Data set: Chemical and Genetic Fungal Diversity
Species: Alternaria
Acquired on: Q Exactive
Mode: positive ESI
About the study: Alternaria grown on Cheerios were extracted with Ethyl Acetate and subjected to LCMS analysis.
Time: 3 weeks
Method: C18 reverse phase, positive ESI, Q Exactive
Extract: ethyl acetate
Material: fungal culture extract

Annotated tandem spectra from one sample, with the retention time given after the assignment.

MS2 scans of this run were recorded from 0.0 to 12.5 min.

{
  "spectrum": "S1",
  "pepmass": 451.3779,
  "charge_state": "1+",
  "ms2": [[67.0544, 65, "C5H7+"], [71.0856, 20, "C5H11+"], [81.0699, 100, "C6H9+"], [95.0856, 93, "C7H11+"], [109.1012, 33, "C8H13+"], [123.1169, 25, "C9H15+"], [137.1326, 18, "C10H17+"], [279.2319, 36, "C18H31O2+ (loss of C10H20O2)"], [368.3522, 21], [451.3793, 20, "precursor"]]
}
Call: Ion formula C28H51O4+; adduct and structure open. Estimated probability 0.99. Elutes at 8.6 min.

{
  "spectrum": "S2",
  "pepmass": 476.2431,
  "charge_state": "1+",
  "ms2": [[107.0492, 82, "C7H7O+"], [157.1012, 19, "C12H13+"], [171.1168, 19, "C13H15+"], [227.1794, 39, "C17H23+"], [253.1589, 21, "C18H21O+"], [255.1745, 100, "C18H23O+"], [307.1690, 27, "C21H23O2+ (loss of C8H11NO3)"], [325.1796, 34, "C21H25O3+ (loss of C8H9NO2)"], [328.1178, 23, "C18H18NO5+ (loss of C11H16)"], [476.2426, 48, "precursor"]]
}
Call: Ion formula C29H34NO5+; adduct and structure open. Estimated probability 0.98. Elutes at 8.0 min.

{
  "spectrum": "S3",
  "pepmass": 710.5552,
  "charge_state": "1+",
  "ms2": [[56.0498, 9, "C3H6N+"], [69.0700, 9, "C5H9+"], [81.0699, 8, "C6H9+"], [95.0856, 8, "C7H11+"], [96.0808, 10, "C6H10N+"], [259.2422, 17, "C19H31+"], [272.2585, 10, "C16H34NO2+"], [276.2685, 100, "C19H34N+"], [277.2731, 12], [530.4935, 20, "C35H64NO2+ (loss of C6H12O6)"]]
}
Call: Ion formula C41H76NO8+; adduct and structure open. Class: Sphingolipids. Estimated probability 1.00. Elutes at 9.7 min.

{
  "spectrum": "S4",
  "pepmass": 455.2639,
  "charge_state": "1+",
  "ms2": [[109.0285, 29, "C6H5O2+"], [127.0390, 32, "C6H7O3+"], [145.1012, 21, "C11H13+"], [169.1013, 33, "C13H13+"], [177.1274, 35, "C12H17O+"], [229.1949, 18, "C17H25+"], [239.1794, 43, "C18H23+"], [257.1901, 74, "C18H25O+ (loss of C6H14O7)"], [275.2006, 100, "C18H27O2+ (loss of C6H12O6)"], [419.2428, 27, "C24H35O6+ (loss of 2 H2O)"]]
}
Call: Ion formula C24H39O8+; adduct and structure open. Estimated probability 0.94. Elutes at 9.3 min.

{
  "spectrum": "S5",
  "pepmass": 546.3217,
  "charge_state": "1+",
  "ms2": [[107.0492, 79, "C7H7O+"], [119.0856, 50, "C9H11+"], [133.1013, 44, "C10H13+"], [135.1169, 71, "C10H15+"], [173.1326, 89, "C13H17+"], [175.1482, 51, "C13H19+"], [281.2263, 100, "C21H29+"], [323.2369, 55, "C23H31O+"], [528.3107, 55, "C34H42NO4+ (loss of H2O)"], [546.3216, 95, "precursor"]]
}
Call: Ion formula C34H44NO5+; adduct and structure open. Estimated probability 0.93. Elutes at 7.6 min.

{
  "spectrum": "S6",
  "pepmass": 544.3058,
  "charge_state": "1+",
  "ms2": [[95.0855, 22, "C7H11+"], [107.0492, 47, "C7H7O+"], [119.0855, 15, "C9H11+"], [133.1012, 100, "C10H13+"], [135.1169, 18, "C10H15+"], [147.1169, 19, "C11H15+"], [173.1325, 15, "C13H17+"], [175.1481, 46, "C13H19+"], [281.2259, 15, "C21H29+"], [544.3060, 56, "precursor"]]
}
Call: Ion C34H42NO5+, likely [M+H]+ of C34H41NO5; structure open. Estimated probability 0.92. Elutes at 7.9 min.
Candidates for C34H41NO5 [M+H]+, with the chance of each: Phomapyrrolidone C, CC1=CC2(C)C(=C(C)C3C4CC(C)CC(C)C4C4Oc5ccc(cc5)CC5(O)N=C(O)C6(OC56)C(=O)C2C43)C1C (26%); CC1=CC2(C)C(=C(C)C3C4CC(CO)CC(C)C4C4Oc5ccc(cc5)CC5C(=O)NC(=O)C5C(=O)C2C43)C1C (5%); other (69%)

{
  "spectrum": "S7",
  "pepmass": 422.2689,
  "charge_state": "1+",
  "ms2": [[95.0855, 11, "C7H11+"], [109.1012, 14, "C8H13+"], [119.0856, 18, "C9H11+"], [126.0186, 100, "C5H4NO3+"], [133.1012, 95, "C10H13+"], [145.1012, 12, "C11H13+"], [173.1326, 16, "C13H17+"], [175.1482, 13, "C13H19+"], [229.1952, 14, "C17H25+ (loss of C10H11NO3)"], [422.2716, 42, "precursor"]]
}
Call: Ion formula C27H36NO3+; adduct and structure open. Estimated probability 0.95. Elutes at 7.8 min.

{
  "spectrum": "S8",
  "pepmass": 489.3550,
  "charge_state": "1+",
  "ms2": [[67.0544, 2, "C5H7+"], [69.0700, 2, "C5H9+"], [81.0700, 3, "C6H9+"], [95.0856, 3, "C7H11+"], [109.1012, 2, "C8H13+"], [317.2087, 27, "C18H30NaO3+ (loss of C10H20O2)"], [318.2120, 4], [389.2661, 5, "C22H38NaO4+ (loss of C6H12O)"], [447.3266, 2], [489.3551, 100, "precursor"]]
}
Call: Ion formula C28H50NaO5+; adduct and structure open. This ion alone may not settle the call. Estimated probability 0.91. Elutes at 9.1 min.

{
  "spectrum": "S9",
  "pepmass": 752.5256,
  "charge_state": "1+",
  "ms2": [[59.0494, 52, "C3H7O+"], [126.0550, 54, "C6H8NO2+"], [127.0391, 38, "C6H7O3+"], [168.0656, 47, "C8H10NO3+"], [177.1275, 47, "C12H17O+"], [184.0734, 54, "C5H15NO4P+"], [239.1796, 37, "C18H23+"], [257.1901, 82, "C18H25O+"], [275.2007, 100, "C18H27O2+"], [419.2428, 42]]
}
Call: phosphatidylcholine; PC 34:5; C42H74NO8P; [M+H]+. Elutes at 9.4 min.

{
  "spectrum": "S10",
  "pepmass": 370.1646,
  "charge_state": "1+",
  "ms2": [[105.0699, 3], [119.0492, 7, "C8H7O+"], [133.0648, 100, "C9H9O+"], [134.0681, 5], [147.0441, 10, "C9H7O2+"], [179.0703, 40, "C10H11O3+ (loss of C11H13NO2)"], [180.0737, 2], [246.1125, 3]]
}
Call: Tentative composition C21H24NO5+. Estimated probability 0.78. Elutes at 8.2 min.

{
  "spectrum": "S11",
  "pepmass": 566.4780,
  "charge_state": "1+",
  "ms2": [[67.0544, 48, "C5H7+"], [81.0699, 83, "C6H9+"], [95.0855, 83, "C7H11+"], [99.0804, 39, "C6H11O+"], [109.1012, 59, "C8H13+"], [123.1168, 38, "C9H15+"], [184.1696, 65, "C11H22NO+"], [251.2006, 53, "C16H27O2+"], [271.2269, 38, "C16H31O3+"], [279.2317, 100, "C18H31O2+"]]
}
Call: Tentative composition C34H64NO5+. Estimated probability 0.63. Elutes at 9.5 min.

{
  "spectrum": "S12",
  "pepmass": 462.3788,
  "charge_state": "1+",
  "ms2": [[81.0700, 24, "C6H9+"], [83.0856, 15, "C6H11+"], [95.0856, 13, "C7H11+"], [107.0856, 14, "C8H11+"], [121.1013, 21], [163.1482, 100, "C12H19+"], [181.1588, 92, "C12H21O+"], [199.1694, 28, "C12H23O2+"], [255.1956, 42], [273.2062, 45, "C15H29O4+ (loss of C10H23NO2)"]]
}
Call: Ion formula C25H52NO6+; adduct and structure open. This ion alone may not settle the call. Estimated probability 0.94. Elutes at 8.3 min.

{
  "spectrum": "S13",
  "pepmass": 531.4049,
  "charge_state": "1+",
  "ms2": [[67.0544, 51, "C5H7+"], [81.0699, 74, "C6H9+"], [93.0699, 36, "C7H9+"], [95.0856, 46, "C7H11+"], [107.0856, 26, "C8H11+"], [109.1013, 22, "C8H13+"], [121.1012, 21], [135.1169, 20, "C10H15+"], [149.1325, 23, "C11H17+"], [531.4072, 100, "precursor"]]
}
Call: Ion formula C33H55O5+; adduct and structure open. Estimated probability 0.99. Elutes at 8.6 min.

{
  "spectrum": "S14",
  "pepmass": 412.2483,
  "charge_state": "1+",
  "ms2": [[69.0700, 52, "C5H9+"], [81.0699, 23, "C6H9+"], [107.0855, 25, "C8H11+"], [164.0706, 42, "C9H10NO2+"], [182.1177, 61, "C10H16NO2+"], [201.1638, 35, "C15H21+"], [208.0970, 31, "C11H14NO3+"], [214.1074, 100, "C10H16NO4+ (loss of C15H18)"], [368.2595, 44, "C24H34NO2+ (loss of CO2)"], [412.2481, 32, "precursor"]]
}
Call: Tentative composition C25H34NO4+. Estimated probability 0.86. Elutes at 8.1 min.

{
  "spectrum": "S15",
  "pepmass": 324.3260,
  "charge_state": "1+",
  "ms2": [[57.0702, 20, "C4H9+"], [62.0603, 100, "C2H8NO+"], [69.0700, 23, "C5H9+"], [71.0856, 14, "C5H11+"], [81.0700, 21, "C6H9+"], [83.0856, 25, "C6H11+"], [95.0856, 22, "C7H11+"], [97.1013, 23, "C7H13+"], [109.1012, 14, "C8H13+"], [324.3267, 41, "precursor"]]
}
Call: Ion formula C21H42NO+; adduct and structure open. Estimated probability 0.99. Elutes at 8.9 min.

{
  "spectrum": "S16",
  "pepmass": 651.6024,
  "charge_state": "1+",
  "ms2": [[62.0603, 100, "C2H8NO+"], [83.0855, 3], [95.0855, 3], [184.0734, 11, "C9H12O4+•"], [308.2947, 4], [309.2782, 10, "C20H37O2+"], [326.3052, 95, "C20H40NO2+"], [327.3085, 10], [419.1747, 3], [579.3008, 6]]
}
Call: Ion formula C40H79N2O4+; adduct and structure open. Class: Organonitrogen compounds. Estimated probability 1.00. Elutes at 7.6 min.

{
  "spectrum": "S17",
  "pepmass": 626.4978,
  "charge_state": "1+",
  "ms2": [[67.0544, 63, "C5H7+"], [69.0700, 25, "C5H9+"], [81.0699, 97, "C6H9+"], [95.0856, 94, "C7H11+"], [109.1012, 65, "C8H13+"], [123.1170, 36, "C9H15+"], [137.1325, 24, "C10H17+"], [277.2161, 36, "C18H29O2+"], [279.2319, 100, "C18H31O2+"], [349.1987, 31]]
}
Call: Ion C36H68NO7+, likely [M+NH4]+ of C36H64O7; structure open. Class: Fatty Acyls. Estimated probability 0.93. Elutes at 7.8 min.

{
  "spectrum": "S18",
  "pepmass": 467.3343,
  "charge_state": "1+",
  "ms2": [[67.0544, 1], [89.0596, 1], [95.0857, 1], [109.1013, 1, "C8H13+"], [133.1014, 1, "C10H13+"], [153.0480, 1], [267.1565, 1, "C13H24NaO4+"], [295.1879, 19, "C15H28NaO4+ (loss of C10H20O2)"], [296.1914, 2], [467.3341, 100, "precursor"]]
}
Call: Ion C25H48NaO6+, likely [M+Na]+ of C25H48O6; structure open. Estimated probability 0.99. Elutes at 8.4 min.

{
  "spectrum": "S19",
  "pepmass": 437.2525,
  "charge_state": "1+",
  "ms2": [[81.0699, 37, "C6H9+"], [89.0597, 36], [127.0391, 35, "C6H7O3+"], [169.1013, 36, "C13H13+"], [173.1325, 32, "C13H17+"], [177.1274, 72, "C12H17O+"], [239.1795, 47, "C18H23+ (loss of C6H14O7)"], [257.1900, 100, "C18H25O+ (loss of C6H12O6)"], [275.2006, 74, "C18H27O2+ (loss of C6H10O5)"], [419.2427, 43, "C24H35O6+ (loss of H2O)"]]
}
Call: Ion formula C24H37O7+; adduct and structure open. Estimated probability 0.93. Elutes at 7.5 min.

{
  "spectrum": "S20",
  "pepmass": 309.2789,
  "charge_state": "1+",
  "ms2": [[67.0544, 37, "C5H7+"], [69.0700, 77, "C5H9+"], [81.0699, 76, "C6H9+"], [83.0855, 74, "C6H11+"], [95.0856, 80, "C7H11+"], [97.1012, 65, "C7H13+"], [109.1012, 60, "C8H13+"], [121.1012, 36], [245.2265, 100, "C18H29+ (loss of C2H8O2)"], [263.2370, 90, "C18H31O+ (loss of C2H6O)"]]
}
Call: Ion C20H37O2+, likely [M+H]+ of C20H36O2; structure open. Class: Fatty Acyls. Estimated probability 0.70. Elutes at 9.3 min.

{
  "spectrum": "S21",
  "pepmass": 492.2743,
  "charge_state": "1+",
  "ms2": [[171.1167, 18, "C13H15+"], [179.0702, 19, "C10H11O3+"], [189.0546, 28, "C11H9O3+"], [227.1793, 17, "C17H23+"], [229.1949, 10, "C17H25+"], [255.1742, 100, "C18H23O+"], [256.1777, 11], [344.1488, 14, "C19H22NO5+ (loss of C11H16)"], [443.2213, 17, "C29H31O4+ (loss of CH7NO)"], [492.2743, 14, "precursor"]]
}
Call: Tentative composition C30H38NO5+. Estimated probability 0.59. Elutes at 8.1 min.
